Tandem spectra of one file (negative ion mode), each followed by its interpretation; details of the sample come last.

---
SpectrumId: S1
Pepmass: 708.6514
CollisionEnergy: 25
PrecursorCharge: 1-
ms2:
  662.6466: 100  # C43H84NO3- loss of CH2O2
  406.4050: 14  # C27H52NO-
  632.6350: 5  # C42H82NO2- loss of C2H4O3
  301.2185: 5
  380.3914: 4
  263.2381: 4
  237.2228: 4
  381.3757: 3
  422.4038: 3
  630.6149: 3
Result: Ion formula C44H86NO5-; adduct and structure open. Class: Sphingolipids. RT = 14.8 min

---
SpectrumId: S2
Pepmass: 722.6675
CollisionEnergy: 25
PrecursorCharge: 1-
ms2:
  279.2329: 100  # C18H31O2-
  676.6608: 70  # C44H86NO3- loss of CH2O2
  415.2271: 13
  420.4217: 12  # C28H54NO-
  301.2308: 10
  152.9953: 10
  303.2336: 5  # C20H31O2-
  301.1966: 4
Result: Ion formula C45H88NO5-; adduct and structure open. Class: Sphingolipids. RT = 15.1 min

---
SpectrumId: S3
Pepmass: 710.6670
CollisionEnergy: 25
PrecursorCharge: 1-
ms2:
  279.2328: 100  # C18H31O2-
  664.6620: 55  # C43H86NO3- loss of CH2O2
  253.2171: 33  # C16H29O2-
  415.2259: 13
  152.9952: 10
  280.2361: 10
  389.2112: 8
  301.2437: 8
  301.1996: 7
  254.2198: 3
Result: Ion formula C44H88NO5-; adduct and structure open. Class: Sphingolipids. RT = 15.1 min

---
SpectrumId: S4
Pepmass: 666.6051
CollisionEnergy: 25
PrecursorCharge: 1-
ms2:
  620.5995: 100  # C40H78NO3- loss of CH2O2
  301.2257: 49
  369.8478: 28
  121.9453: 24
  338.7764: 23
Result: Ion formula C41H80NO5-; adduct and structure open. Class: Sphingolipids. RT = 15.2 min

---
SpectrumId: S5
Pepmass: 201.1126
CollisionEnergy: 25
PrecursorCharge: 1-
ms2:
  201.1127: 100  # C10H17O4- (precursor)
  139.1122: 27  # C9H15O- loss of CH2O3
  183.1020: 18  # C10H15O3- loss of H2O
  157.0861: 12  # C8H13O3- loss of C2H4O
  158.8921: 10
  97.0283: 6
  183.0649: 5
  155.1433: 4
Result: Ion formula C10H17O4-; adduct and structure open. Class: Fatty Acyls. RT = 15.4 min

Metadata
Sample origin: Mus musculus
Instrument: Thermo Q Exactive Plus Orbitrap
Preparation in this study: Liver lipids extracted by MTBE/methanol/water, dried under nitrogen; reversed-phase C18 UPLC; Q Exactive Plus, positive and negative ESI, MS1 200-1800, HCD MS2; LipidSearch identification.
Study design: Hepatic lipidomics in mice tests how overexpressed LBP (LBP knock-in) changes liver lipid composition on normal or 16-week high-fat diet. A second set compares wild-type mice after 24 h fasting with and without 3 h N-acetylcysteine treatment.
Genotype: wild type
Method: negative mode, reversed phase C18
Material: liver
Treatment: 24 h fasting, no NAC
Project: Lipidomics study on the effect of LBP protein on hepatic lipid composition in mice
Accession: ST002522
